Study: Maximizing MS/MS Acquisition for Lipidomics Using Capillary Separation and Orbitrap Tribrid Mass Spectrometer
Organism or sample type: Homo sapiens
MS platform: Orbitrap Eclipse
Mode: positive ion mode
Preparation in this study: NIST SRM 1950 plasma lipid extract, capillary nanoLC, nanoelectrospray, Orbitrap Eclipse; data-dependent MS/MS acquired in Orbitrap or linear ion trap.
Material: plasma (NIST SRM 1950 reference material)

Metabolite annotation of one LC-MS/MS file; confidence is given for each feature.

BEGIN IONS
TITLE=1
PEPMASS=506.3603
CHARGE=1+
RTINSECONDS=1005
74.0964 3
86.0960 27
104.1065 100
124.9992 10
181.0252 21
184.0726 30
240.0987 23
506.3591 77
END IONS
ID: Fragment formulas: 240.0987 C8H19NO5P+, 184.0726 C5H15NO4P+, 104.1065 C5H14NO+, 86.0960 C5H12N+. [M+H]+ of LPC O-18:2, C26H52NO6P. Estimated probability 0.92.

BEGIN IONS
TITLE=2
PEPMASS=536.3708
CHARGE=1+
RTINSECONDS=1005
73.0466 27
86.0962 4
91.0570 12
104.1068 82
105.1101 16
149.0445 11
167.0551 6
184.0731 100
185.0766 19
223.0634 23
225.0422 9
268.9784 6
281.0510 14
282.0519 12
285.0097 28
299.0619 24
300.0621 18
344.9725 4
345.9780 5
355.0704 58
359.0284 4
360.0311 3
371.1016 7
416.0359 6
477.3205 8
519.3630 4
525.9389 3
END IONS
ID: [M+H]+ of LPC 19:1, C27H54NO7P (rule-based lipid annotation).

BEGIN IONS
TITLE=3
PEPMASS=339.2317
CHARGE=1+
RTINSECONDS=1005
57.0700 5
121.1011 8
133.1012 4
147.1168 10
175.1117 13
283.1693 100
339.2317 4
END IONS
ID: Ion formula C23H31O2+; adduct and structure open. Estimated probability 0.92.

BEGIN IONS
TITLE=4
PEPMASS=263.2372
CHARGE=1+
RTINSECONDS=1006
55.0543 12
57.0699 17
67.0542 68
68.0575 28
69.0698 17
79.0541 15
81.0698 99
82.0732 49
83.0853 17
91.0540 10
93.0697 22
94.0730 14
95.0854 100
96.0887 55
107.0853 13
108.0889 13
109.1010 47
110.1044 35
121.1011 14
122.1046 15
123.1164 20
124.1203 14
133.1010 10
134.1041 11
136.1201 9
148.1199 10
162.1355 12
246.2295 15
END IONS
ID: Ion formula C18H31O+; adduct and structure open. Estimated probability 1.00.

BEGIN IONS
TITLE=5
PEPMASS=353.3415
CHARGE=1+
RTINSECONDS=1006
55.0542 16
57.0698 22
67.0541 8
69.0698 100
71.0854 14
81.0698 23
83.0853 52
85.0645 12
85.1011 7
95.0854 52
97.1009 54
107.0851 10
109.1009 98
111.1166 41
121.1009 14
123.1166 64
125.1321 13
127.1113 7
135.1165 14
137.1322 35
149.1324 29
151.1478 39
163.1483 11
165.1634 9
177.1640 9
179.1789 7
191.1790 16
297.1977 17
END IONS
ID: Level 3: related to FA 22:1, with +CH2 (+14.0157 Da). Formula C23H44O2, [M+H]+. Suggests one more CH2 (methylated form or homolog). Treat the relationship as a lead only.

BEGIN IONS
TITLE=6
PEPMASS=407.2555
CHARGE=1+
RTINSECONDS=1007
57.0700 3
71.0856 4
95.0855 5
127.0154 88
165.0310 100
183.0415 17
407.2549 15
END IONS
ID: Ion formula C20H40O6P+; adduct and structure open. Another ion of the same compound would help confirm this. Estimated probability 0.94.

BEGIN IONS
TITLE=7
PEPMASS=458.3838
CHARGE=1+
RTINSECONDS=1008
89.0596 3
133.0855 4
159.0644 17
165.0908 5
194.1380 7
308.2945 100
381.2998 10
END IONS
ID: Fragment formulas: 381.2998 C23H41O4+, 308.2945 C20H38NO+, 194.1380 C8H20NO4+, 165.0908 C10H13O2+, 159.0644 C7H11O4+. Ion formula C26H52NO5+; adduct and structure open. Likely class: Carboxylic acids and derivatives. Estimated probability 1.00.

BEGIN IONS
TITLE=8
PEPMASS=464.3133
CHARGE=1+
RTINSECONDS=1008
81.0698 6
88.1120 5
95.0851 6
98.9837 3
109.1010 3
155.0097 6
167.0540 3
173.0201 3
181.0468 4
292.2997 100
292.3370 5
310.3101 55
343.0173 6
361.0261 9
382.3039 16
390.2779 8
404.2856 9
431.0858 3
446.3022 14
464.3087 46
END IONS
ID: [M+H]+ of C23H46NO6P. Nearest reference: LPE O-18:2; the fit is partial.

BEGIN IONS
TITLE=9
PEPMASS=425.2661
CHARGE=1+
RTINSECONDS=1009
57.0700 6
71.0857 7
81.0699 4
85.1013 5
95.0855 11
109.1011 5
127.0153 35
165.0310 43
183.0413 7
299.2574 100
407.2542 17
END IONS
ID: Assigned ions: 407.2542 C20H40O6P+, 299.2574 C18H35O3+, 165.0310 C5H10O4P+, 127.0153 C2H8O4P+, 95.0855 C7H11+, 71.0857 C5H11+. Ion C20H42O7P+, likely [M+H]+ of C20H41O7P; structure open. Estimated probability 0.94.
Chance of each structure for C20H41O7P [M+H]+: 14% CCCCCCCCCCCCCCC(=O)OCC(O)COP(=O)(OC)OC (in silico); 11% CCC(C)CCCCCCCCCCC(=O)OCC(O)COP(=O)(OC)OC; 5% COP(=O)(OC)OCC(O)COC(=O)CCCCCCCCCCCC(C)C; 70% something else

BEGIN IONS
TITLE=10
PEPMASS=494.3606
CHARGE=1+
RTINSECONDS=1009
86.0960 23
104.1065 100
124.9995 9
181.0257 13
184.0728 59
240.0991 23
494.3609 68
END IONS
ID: Ion C25H53NO6P+, likely [M+H]+ of C25H52NO6P; structure open. Estimated probability 0.97.

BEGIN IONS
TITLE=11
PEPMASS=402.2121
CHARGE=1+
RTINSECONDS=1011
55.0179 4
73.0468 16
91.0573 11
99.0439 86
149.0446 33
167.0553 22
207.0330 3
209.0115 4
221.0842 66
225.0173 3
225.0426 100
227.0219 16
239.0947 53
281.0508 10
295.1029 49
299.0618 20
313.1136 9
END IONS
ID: No annotation.

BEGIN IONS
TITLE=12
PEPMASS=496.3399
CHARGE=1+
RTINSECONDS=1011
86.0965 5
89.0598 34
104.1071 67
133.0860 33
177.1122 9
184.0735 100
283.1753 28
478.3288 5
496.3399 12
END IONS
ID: Peaks explained: 478.3288 C24H49NO6P+, 184.0735 C5H15NO4P+, 104.1071 C5H14NO+, 86.0965 C5H12N+. LPC 16:0, C24H50NO7P, [M+H]+; lysophosphatidylcholine by its class-specific fragments.

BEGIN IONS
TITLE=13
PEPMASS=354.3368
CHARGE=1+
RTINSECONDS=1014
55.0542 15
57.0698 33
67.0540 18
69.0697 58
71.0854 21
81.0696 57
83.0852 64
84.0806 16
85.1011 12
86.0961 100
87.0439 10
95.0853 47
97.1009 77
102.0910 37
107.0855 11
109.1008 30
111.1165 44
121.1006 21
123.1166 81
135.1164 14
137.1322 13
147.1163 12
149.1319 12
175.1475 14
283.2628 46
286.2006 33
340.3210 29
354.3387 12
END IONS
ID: Ion formula C22H44NO2+; adduct and structure open. Estimated probability 1.00.

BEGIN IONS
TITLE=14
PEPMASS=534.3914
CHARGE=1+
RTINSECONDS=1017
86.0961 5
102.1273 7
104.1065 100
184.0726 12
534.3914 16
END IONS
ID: Ion formula C28H57NO6P+; adduct and structure open. Estimated probability 0.99.

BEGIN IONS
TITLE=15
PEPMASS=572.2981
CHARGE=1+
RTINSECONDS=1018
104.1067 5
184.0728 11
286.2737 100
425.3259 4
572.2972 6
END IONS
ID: Unknown.

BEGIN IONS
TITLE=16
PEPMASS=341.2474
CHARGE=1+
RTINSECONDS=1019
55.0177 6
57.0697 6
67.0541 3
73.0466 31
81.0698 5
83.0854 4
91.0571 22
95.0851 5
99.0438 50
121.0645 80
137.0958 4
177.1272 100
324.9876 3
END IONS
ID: Ion C23H33O2+, likely [M+H]+ of C23H32O2; structure open. Likely class: Benzene and substituted derivatives. Estimated probability 0.96.
Chance of each structure for C23H32O2 [M+H]+: 38% 2,2`-Methylenebis(6-tert-butyl-p-cresol), Cc1cc(Cc2cc(C)cc(C(C)(C)C)c2O)c(O)c(C(C)(C)C)c1; 16% Cc1cc(O)c(C(C)(C)C)cc1Cc1cc(C(C)(C)C)c(O)cc1C; 8% Cc1cc(Cc2cc(C)c(O)c(C(C)(C)C)c2)cc(C(C)(C)C)c1O; 6% Cc1ccc(O)c(C(C)(C)C)c1Cc1c(C)ccc(O)c1C(C)(C)C; 6% Cc1cc(Cc2cc(C)c(O)cc2C(C)(C)C)c(C(C)(C)C)cc1O; 26% something else

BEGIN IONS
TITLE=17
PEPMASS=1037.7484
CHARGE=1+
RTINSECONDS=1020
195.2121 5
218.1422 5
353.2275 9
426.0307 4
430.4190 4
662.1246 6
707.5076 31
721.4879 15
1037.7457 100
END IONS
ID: Unknown.

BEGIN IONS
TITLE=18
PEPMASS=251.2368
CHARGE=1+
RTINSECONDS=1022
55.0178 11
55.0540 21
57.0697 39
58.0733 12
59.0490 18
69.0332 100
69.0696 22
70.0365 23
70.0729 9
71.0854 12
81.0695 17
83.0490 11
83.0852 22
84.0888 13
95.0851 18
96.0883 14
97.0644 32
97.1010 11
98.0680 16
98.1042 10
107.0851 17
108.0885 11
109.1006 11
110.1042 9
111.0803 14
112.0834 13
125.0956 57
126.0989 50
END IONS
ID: Ion formula C17H31O+; adduct and structure open. Estimated probability 0.99.
Chance of each structure for C17H30O [M+H]+: 45% 5,5-dimethyl-3-nonylcyclohex-2-en-1-one, CCCCCCCCCC1=CC(=O)CC(C)(C)C1; 55% something else

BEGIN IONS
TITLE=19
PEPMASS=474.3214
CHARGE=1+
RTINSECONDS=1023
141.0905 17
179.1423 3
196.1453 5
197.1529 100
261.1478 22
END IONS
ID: Best ion formula, uncertain: C28H44NO5+. Estimated probability 0.63.

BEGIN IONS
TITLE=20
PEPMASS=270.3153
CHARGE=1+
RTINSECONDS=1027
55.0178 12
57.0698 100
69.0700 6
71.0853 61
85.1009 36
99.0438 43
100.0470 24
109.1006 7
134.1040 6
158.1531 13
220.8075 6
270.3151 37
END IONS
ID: Ion formula C18H40N+; adduct and structure open. Likely class: Organonitrogen compounds. Estimated probability 1.00.

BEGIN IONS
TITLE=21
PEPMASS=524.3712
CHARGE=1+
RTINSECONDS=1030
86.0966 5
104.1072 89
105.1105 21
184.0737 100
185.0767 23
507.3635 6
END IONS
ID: Lipid: LPC 18:0 (C26H54NO7P, [M+H]+). Branching and the place of the chain on the backbone are not determined.

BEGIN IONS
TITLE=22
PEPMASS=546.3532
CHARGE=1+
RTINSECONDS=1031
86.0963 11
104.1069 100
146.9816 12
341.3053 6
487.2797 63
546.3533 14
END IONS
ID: LPC 18:0, C26H54NO7P, [M+Na]+ (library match).
